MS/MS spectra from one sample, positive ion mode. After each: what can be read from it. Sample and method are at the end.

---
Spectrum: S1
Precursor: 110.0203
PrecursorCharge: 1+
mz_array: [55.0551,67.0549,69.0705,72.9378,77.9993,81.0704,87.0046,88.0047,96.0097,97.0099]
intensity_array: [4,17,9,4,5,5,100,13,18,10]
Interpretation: Unknown. RT 7.2 min.

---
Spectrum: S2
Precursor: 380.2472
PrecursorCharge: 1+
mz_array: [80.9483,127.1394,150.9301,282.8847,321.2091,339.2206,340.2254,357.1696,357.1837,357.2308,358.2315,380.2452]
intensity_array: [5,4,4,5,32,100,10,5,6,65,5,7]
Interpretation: Unknown. RT 7.0 min.

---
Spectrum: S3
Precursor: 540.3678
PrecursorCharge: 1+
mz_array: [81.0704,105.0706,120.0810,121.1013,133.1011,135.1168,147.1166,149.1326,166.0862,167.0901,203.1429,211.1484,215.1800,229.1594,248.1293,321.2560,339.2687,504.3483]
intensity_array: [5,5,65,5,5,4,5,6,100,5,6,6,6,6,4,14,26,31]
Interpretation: Neutral formula C33H49NO5 ([M+H]+); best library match Phe-DCA, SMILES CC(CCC(=O)NC(Cc1ccccc1)C(=O)O)C1CCC2C3CCC4CC(O)CCC4(C)C3CC(O)C12C. The spectrum does not separate it from Phenylalanine conjugated chenodeoxycholic acid (CC(CCC(=O)NC(Cc1ccccc1)C(=O)O)C1CCC2C3C(O)CC4CC(O)CCC4(C)C3CCC12C). RT 6.1 min.
Peak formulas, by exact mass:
- 81.0704 C6H9+
- 105.0706 C8H9+
- 120.0810 C8H10N+
- 121.1013 C9H13+
- 133.1011 C10H13+
- 135.1168 C10H15+
- 147.1166 C11H15+
- 149.1326 C11H17+
- 166.0862 C9H12NO2+
- 203.1429 C14H19O+
- 211.1484 C16H19+
- 215.1800 C16H23+
- 229.1594 C16H21O+
- 248.1293 C14H18NO3+
- 339.2687 C24H35O+
- 504.3483 C33H46NO3+

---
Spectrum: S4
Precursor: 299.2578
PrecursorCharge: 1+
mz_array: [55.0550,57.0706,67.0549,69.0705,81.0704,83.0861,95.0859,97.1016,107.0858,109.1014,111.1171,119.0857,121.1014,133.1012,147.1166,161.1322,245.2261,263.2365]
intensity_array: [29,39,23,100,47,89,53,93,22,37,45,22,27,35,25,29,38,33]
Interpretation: The ion is C18H35O3+. RT 6.5 min.
Peak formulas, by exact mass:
- 55.0550 C4H7+
- 57.0706 C4H9+
- 67.0549 C5H7+
- 69.0705 C5H9+
- 81.0704 C6H9+
- 83.0861 C6H11+
- 95.0859 C7H11+
- 97.1016 C7H13+
- 107.0858 C8H11+
- 109.1014 C8H13+
- 111.1171 C8H15+
- 119.0857 C9H11+
- 121.1014 C9H13+
- 133.1012 C10H13+
- 147.1166 C11H15+
- 161.1322 C12H17+
- 245.2261 C18H29+
- 263.2365 C18H31O+

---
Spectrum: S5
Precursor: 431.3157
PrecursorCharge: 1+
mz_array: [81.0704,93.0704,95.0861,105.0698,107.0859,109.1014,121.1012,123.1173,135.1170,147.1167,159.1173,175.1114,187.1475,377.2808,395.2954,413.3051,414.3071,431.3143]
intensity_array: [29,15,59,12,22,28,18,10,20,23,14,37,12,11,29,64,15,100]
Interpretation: Level 3: related to the [M+H-H2O]+ ion of Deoxycholic acid, CC(CCC(=O)O)C1CCC2C3CCC4CC(O)CCC4(C)C3CC(O)C12C, with +C3H4O (+56.0262 Da). Ion formula C27H43O4+. The scaffold is a hypothesis. RT 5.9 min.
Peak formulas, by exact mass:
- 81.0704 C6H9+
- 93.0704 C7H9+
- 95.0861 C7H11+
- 105.0698 C8H9+
- 107.0859 C8H11+
- 109.1014 C8H13+
- 121.1012 C9H13+
- 123.1173 C9H15+
- 135.1170 C10H15+
- 147.1167 C11H15+
- 159.1173 C12H15+
- 175.1114 C12H15O+
- 187.1475 C14H19+
- 395.2954 C27H39O2+
- 413.3051 C27H41O3+
- 431.3143 C27H43O4+ precursor

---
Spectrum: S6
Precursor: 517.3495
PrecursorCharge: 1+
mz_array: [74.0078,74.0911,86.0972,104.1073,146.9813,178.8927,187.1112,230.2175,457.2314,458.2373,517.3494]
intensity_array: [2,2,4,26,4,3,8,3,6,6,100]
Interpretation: Not annotated. RT 5.8 min.

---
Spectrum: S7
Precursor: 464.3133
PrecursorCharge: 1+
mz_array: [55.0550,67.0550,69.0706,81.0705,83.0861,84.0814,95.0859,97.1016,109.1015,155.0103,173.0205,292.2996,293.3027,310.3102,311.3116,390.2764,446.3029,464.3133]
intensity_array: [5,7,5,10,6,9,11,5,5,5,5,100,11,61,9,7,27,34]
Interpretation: C23H47NO6P+; most likely C23H46NO6P as [M+H]+. No structure assigned. RT 6.5 min.
Chance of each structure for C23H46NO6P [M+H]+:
- CCCCCC=CCC=CCCCCCCCCNCCOP(=O)(O)OCC(O)CO (in silico): 13%
- other: 87%
Peak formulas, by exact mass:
- 55.0550 C4H7+
- 67.0550 C5H7+
- 69.0706 C5H9+
- 81.0705 C6H9+
- 83.0861 C6H11+
- 84.0814 C5H10N+
- 95.0859 C7H11+
- 97.1016 C7H13+
- 109.1015 C8H13+
- 155.0103 C3H8O5P+
- 173.0205 C3H10O6P+
- 292.2996 C20H38N+
- 310.3102 C20H40NO+
- 390.2764 C20H41NO4P+
- 446.3029 C23H45NO5P+
- 464.3133 C23H47NO6P+ precursor

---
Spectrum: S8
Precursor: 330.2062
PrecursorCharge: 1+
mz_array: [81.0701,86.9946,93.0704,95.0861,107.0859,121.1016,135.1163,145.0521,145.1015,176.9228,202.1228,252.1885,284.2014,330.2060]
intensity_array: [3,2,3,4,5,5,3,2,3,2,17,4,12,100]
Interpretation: C20H28NO3+; most likely C20H27NO3 as [M+H]+. No structure assigned. RT 5.9 min.
Chance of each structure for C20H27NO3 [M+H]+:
- CC(C)c1ccc2c(c1)NC(=O)CC1C(C)(C(=O)O)CCCC21C: 30%
- CC(C)c1ccc2c(c1)C(=NO)CC1C(C)(C(=O)O)CCCC21C: 14%
- CC1(C(=O)O)CCCC2(C)C1CCC1(C)C3=C(CCC12)C(=O)N=C3 (in silico): 7%
- other: 49%
Peak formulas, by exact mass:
- 81.0701 C6H9+
- 93.0704 C7H9+
- 95.0861 C7H11+
- 107.0859 C8H11+
- 121.1016 C9H13+
- 135.1163 C10H15+
- 145.0521 C9H7NO+•
- 145.1015 C11H13+
- 202.1228 C13H16NO+
- 252.1885 C19H24+•
- 284.2014 C19H26NO+
- 330.2060 C20H28NO3+ precursor

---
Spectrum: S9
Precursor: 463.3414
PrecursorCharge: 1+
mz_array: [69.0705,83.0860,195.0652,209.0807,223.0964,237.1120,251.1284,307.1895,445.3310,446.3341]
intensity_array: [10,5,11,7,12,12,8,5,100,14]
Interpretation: Tentative composition C28H47O5+. RT 5.8 min.
Peak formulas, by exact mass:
- 69.0705 C5H9+
- 83.0860 C6H11+
- 195.0652 C10H11O4+
- 209.0807 C11H13O4+
- 223.0964 C12H15O4+
- 237.1120 C13H17O4+
- 251.1284 C14H19O4+
- 445.3310 C28H45O4+

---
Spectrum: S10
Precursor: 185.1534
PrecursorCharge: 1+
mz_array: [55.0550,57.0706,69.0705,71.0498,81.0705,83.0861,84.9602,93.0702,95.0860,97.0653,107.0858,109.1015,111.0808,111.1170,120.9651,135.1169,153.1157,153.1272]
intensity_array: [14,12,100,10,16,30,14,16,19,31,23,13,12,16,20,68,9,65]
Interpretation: The ion is C11H21O2+. RT 7.5 min.
Peak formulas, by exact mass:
- 55.0550 C4H7+
- 57.0706 C4H9+
- 69.0705 C5H9+
- 71.0498 C4H7O+
- 81.0705 C6H9+
- 83.0861 C6H11+
- 93.0702 C7H9+
- 95.0860 C7H11+
- 97.0653 C6H9O+
- 107.0858 C8H11+
- 109.1015 C8H13+
- 111.0808 C7H11O+
- 111.1170 C8H15+
- 135.1169 C10H15+
- 153.1272 C10H17O+

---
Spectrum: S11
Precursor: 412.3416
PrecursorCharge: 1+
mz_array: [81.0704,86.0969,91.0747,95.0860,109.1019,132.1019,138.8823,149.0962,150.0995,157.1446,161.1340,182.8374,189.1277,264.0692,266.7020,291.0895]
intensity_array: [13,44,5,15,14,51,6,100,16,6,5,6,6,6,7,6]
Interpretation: The ion is C24H46NO4+. RT 6.6 min.
Peak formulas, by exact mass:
- 81.0704 C6H9+
- 86.0969 C5H12N+
- 91.0747 C4H11O2+
- 95.0860 C7H11+
- 109.1019 C8H13+
- 132.1019 C6H14NO2+
- 149.0962 C10H13O+
- 189.1277 C13H17O+

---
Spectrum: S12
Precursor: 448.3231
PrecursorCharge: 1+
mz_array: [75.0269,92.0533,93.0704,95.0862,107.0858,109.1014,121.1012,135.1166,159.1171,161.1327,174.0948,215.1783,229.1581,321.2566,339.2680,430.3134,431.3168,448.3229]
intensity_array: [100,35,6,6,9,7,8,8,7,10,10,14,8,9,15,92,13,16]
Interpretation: Level 3: related to the [M+H-H2O]+ ion of Met-DCA, CSCCC(NC(=O)CCC(C)C1CCC2C3CCC4CC(O)CCC4(C)C3CC(O)C12C)C(=O)O, with -C2H2O2 (-58.0055 Da). Ion formula C27H46NO2S+. Treat the relationship as a lead only. RT 5.9 min.
Peak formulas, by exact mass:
- 75.0269 C3H7S+
- 92.0533 C3H10NS+
- 93.0704 C7H9+
- 95.0862 C7H11+
- 107.0858 C8H11+
- 109.1014 C8H13+
- 121.1012 C9H13+
- 135.1166 C10H15+
- 159.1171 C12H15+
- 161.1327 C12H17+
- 174.0948 C8H16NOS+
- 229.1581 C16H21O+
- 339.2680 C24H35O+
- 430.3134 C27H44NOS+
- 448.3229 C27H46NO2S+ precursor

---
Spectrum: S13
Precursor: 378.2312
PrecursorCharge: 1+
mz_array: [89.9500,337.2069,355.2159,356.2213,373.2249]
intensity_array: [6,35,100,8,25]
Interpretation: Not annotated. RT 7.2 min.

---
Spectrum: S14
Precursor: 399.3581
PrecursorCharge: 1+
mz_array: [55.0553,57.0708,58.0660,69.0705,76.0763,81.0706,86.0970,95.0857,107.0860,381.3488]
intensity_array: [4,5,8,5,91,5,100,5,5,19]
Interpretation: C23H47N2O3+; most likely C23H46N2O3 as [M+H]+. No structure assigned. Likely class: Carboxylic acids and derivatives. RT 7.1 min.
Peak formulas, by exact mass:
- 55.0553 C4H7+
- 57.0708 C4H9+
- 58.0660 C3H8N+
- 69.0705 C5H9+
- 76.0763 C3H10NO+
- 81.0706 C6H9+
- 86.0970 C5H12N+
- 95.0857 C7H11+
- 107.0860 C8H11+
- 381.3488 C23H45N2O2+

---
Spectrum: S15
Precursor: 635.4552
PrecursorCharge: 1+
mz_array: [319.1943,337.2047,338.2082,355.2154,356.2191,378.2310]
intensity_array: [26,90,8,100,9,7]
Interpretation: Unknown. RT 6.5 min.

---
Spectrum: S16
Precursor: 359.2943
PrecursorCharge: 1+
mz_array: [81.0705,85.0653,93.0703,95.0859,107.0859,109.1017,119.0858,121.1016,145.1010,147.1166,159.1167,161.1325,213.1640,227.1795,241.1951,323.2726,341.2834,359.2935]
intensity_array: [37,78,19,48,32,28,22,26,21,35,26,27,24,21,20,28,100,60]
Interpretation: The ion is C24H39O2+. Likely class: Steroids and steroid derivatives. RT 5.6 min.
Peak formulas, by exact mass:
- 81.0705 C6H9+
- 85.0653 C5H9O+
- 93.0703 C7H9+
- 95.0859 C7H11+
- 107.0859 C8H11+
- 109.1017 C8H13+
- 119.0858 C9H11+
- 121.1016 C9H13+
- 145.1010 C11H13+
- 147.1166 C11H15+
- 159.1167 C12H15+
- 161.1325 C12H17+
- 213.1640 C16H21+
- 227.1795 C17H23+
- 241.1951 C18H25+
- 323.2726 C24H35+
- 341.2834 C24H37O+
- 359.2935 C24H39O2+ precursor

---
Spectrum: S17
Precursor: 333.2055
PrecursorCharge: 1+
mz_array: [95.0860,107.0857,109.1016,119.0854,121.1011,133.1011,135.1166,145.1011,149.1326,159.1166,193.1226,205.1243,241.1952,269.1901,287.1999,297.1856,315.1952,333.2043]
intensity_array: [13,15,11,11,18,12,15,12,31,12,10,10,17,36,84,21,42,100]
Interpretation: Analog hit: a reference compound | C=CC1(C)CC(O)C2(CCC3C(C)(C(=O)O)CCCC3(C)C2=O)C1 | [M+H]+ | delta -2.0157 | -H2. Ion C20H29O4+, neutral C20H28O4. The scaffold is a hypothesis. RT 5.5 min.
Peak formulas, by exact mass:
- 107.0857 C8H11+
- 109.1016 C8H13+
- 119.0854 C9H11+
- 121.1011 C9H13+
- 133.1011 C10H13+
- 135.1166 C10H15+
- 145.1011 C11H13+
- 149.1326 C11H17+
- 159.1166 C12H15+
- 193.1226 C12H17O2+
- 241.1952 C18H25+
- 269.1901 C19H25O+
- 287.1999 C19H27O2+
- 297.1856 C20H25O2+
- 315.1952 C20H27O3+
- 333.2043 C20H29O4+ precursor

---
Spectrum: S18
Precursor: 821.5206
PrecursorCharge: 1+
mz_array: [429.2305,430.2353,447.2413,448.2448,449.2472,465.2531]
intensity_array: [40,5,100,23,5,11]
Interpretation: Not annotated. RT 5.8 min.

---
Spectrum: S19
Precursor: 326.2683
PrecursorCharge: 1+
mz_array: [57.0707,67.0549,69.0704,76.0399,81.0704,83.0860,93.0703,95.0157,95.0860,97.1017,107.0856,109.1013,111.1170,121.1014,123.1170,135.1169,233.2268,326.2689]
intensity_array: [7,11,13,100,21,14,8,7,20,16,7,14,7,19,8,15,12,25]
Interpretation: The ion is C19H36NO3+. RT 6.8 min.
Peak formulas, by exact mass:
- 57.0707 C4H9+
- 67.0549 C5H7+
- 69.0704 C5H9+
- 76.0399 C2H6NO2+
- 81.0704 C6H9+
- 83.0860 C6H11+
- 93.0703 C7H9+
- 95.0860 C7H11+
- 97.1017 C7H13+
- 107.0856 C8H11+
- 109.1013 C8H13+
- 111.1170 C8H15+
- 121.1014 C9H13+
- 123.1170 C9H15+
- 135.1169 C10H15+
- 233.2268 C17H29+
- 326.2689 C19H36NO3+ precursor

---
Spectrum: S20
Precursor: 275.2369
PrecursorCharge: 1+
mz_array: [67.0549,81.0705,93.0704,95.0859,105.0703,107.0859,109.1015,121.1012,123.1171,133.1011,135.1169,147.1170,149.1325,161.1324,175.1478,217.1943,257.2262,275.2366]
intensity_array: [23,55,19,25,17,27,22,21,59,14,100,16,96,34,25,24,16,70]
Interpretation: The ion is C19H31O+. RT 5.9 min.
Peak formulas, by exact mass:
- 67.0549 C5H7+
- 81.0705 C6H9+
- 93.0704 C7H9+
- 95.0859 C7H11+
- 105.0703 C8H9+
- 107.0859 C8H11+
- 109.1015 C8H13+
- 121.1012 C9H13+
- 123.1171 C9H15+
- 133.1011 C10H13+
- 135.1169 C10H15+
- 147.1170 C11H15+
- 149.1325 C11H17+
- 161.1324 C12H17+
- 175.1478 C13H19+
- 257.2262 C19H29+
- 275.2366 C19H31O+ precursor

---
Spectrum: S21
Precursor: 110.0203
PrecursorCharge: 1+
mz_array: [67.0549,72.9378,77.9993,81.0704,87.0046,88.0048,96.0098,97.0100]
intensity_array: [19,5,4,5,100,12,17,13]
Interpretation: No confident match or formula. RT 6.6 min.

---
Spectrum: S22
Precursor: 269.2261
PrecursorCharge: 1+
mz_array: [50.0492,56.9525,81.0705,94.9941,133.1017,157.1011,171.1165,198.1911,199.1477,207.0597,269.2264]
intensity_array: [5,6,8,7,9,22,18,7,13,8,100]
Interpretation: The ion is C20H29+. RT 7.8 min.
Peak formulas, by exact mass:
- 81.0705 C6H9+
- 133.1017 C10H13+
- 157.1011 C12H13+
- 171.1165 C13H15+
- 199.1477 C15H19+
- 269.2264 C20H29+ precursor

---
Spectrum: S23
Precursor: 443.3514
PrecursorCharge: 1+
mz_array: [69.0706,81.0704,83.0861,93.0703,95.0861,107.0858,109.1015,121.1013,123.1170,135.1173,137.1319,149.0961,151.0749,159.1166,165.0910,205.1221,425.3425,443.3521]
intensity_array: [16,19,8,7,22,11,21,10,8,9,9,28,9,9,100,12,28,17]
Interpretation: The ion is C29H47O3+. RT 6.5 min.
Peak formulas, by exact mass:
- 69.0706 C5H9+
- 81.0704 C6H9+
- 83.0861 C6H11+
- 93.0703 C7H9+
- 95.0861 C7H11+
- 107.0858 C8H11+
- 109.1015 C8H13+
- 121.1013 C9H13+
- 123.1170 C9H15+
- 135.1173 C10H15+
- 137.1319 C10H17+
- 149.0961 C10H13O+
- 151.0749 C9H11O2+
- 159.1166 C12H15+
- 165.0910 C10H13O2+
- 205.1221 C13H17O2+
- 425.3425 C29H45O2+
- 443.3521 C29H47O3+ precursor

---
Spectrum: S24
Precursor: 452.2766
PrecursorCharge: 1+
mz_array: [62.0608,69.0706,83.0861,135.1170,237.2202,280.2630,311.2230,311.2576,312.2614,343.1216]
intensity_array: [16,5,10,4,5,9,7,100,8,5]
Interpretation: LPE 16:1, C21H42NO7P, [M+H]+; lysophosphatidylethanolamine by its class-specific fragments. Double-bond position and branching are not determined. RT 6.1 min.
Peak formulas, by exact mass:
- 62.0608 C2H8NO+
- 69.0706 C5H9+
- 83.0861 C6H11+
- 135.1170 C10H15+
- 280.2630 C18H34NO+
- 311.2230 C18H31O4+
- 311.2576 C19H35O3+

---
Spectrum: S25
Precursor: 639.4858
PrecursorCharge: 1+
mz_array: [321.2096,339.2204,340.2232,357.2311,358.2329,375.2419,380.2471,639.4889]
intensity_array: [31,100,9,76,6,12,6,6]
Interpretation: No annotation. RT 6.9 min.

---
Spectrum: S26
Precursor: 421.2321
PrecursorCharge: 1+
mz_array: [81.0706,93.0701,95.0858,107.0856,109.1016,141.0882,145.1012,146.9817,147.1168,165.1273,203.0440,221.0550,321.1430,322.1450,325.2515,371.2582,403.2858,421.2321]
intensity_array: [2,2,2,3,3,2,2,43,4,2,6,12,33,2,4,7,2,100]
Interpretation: Tentative: Tri(butoxyethyl)phosphate (C18H39O7P, [M+Na]+), CCCCOCCOP(=O)(OCCOCCCC)OCCOCCCC, or a close isomer. RT 6.6 min.
Peak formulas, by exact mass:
- 141.0882 C6H14NaO2+
- 146.9817 C2H5NaO4P+
- 203.0440 C6H13NaO4P+
- 221.0550 C6H15NaO5P+
- 321.1430 C12H27NaO6P+
- 421.2321 C18H39NaO7P+ precursor

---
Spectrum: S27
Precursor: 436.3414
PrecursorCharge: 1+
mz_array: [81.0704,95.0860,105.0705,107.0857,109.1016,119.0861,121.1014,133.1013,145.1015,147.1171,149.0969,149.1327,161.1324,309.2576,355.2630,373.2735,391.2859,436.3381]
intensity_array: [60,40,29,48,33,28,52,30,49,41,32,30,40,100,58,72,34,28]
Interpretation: The ion is C26H46NO4+. RT 5.4 min.
Peak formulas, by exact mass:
- 81.0704 C6H9+
- 95.0860 C7H11+
- 105.0705 C8H9+
- 107.0857 C8H11+
- 109.1016 C8H13+
- 119.0861 C9H11+
- 121.1014 C9H13+
- 133.1013 C10H13+
- 145.1015 C11H13+
- 147.1171 C11H15+
- 149.0969 C10H13O+
- 149.1327 C11H17+
- 161.1324 C12H17+
- 309.2576 C23H33+
- 355.2630 C24H35O2+
- 373.2735 C24H37O3+
- 391.2859 C24H39O4+
- 436.3381 C26H46NO4+ precursor

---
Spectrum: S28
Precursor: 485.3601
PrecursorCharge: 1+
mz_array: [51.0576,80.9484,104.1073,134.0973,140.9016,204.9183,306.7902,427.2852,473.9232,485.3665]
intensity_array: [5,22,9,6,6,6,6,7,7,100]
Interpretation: No annotation. RT 6.4 min.

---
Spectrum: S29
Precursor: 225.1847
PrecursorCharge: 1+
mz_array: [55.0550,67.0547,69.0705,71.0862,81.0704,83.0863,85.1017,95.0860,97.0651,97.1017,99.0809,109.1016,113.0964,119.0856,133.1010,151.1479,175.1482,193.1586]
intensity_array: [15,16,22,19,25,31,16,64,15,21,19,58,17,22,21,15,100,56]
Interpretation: The ion is C14H25O2+. RT 7.5 min.
Peak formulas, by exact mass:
- 55.0550 C4H7+
- 67.0547 C5H7+
- 69.0705 C5H9+
- 71.0862 C5H11+
- 81.0704 C6H9+
- 83.0863 C6H11+
- 85.1017 C6H13+
- 95.0860 C7H11+
- 97.0651 C6H9O+
- 97.1017 C7H13+
- 99.0809 C6H11O+
- 109.1016 C8H13+
- 113.0964 C7H13O+
- 119.0856 C9H11+
- 151.1479 C11H19+
- 175.1482 C13H19+
- 193.1586 C13H21O+

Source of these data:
Sample origin: Rattus norvegicus
Acquired on: Q Exactive
Preparation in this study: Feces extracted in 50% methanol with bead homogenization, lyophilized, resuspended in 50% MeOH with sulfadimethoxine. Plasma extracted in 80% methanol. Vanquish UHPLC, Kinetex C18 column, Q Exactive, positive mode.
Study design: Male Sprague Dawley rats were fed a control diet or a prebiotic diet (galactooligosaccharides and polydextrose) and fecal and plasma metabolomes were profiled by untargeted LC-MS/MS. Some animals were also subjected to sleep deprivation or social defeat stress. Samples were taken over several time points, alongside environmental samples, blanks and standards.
Run details: material: feces; time: time point 2; latitude and longitude as deposited: 42.06 N, 87.67 W; method: C18 reverse phase, positive mode, Q Exactive; strain: Sprague Dawley; extract: methanol-water methanol-water (1:1); treatment: prebiotic diet (GOS and polydextrose)
Data set: ONR Primary - Stool and Plasma
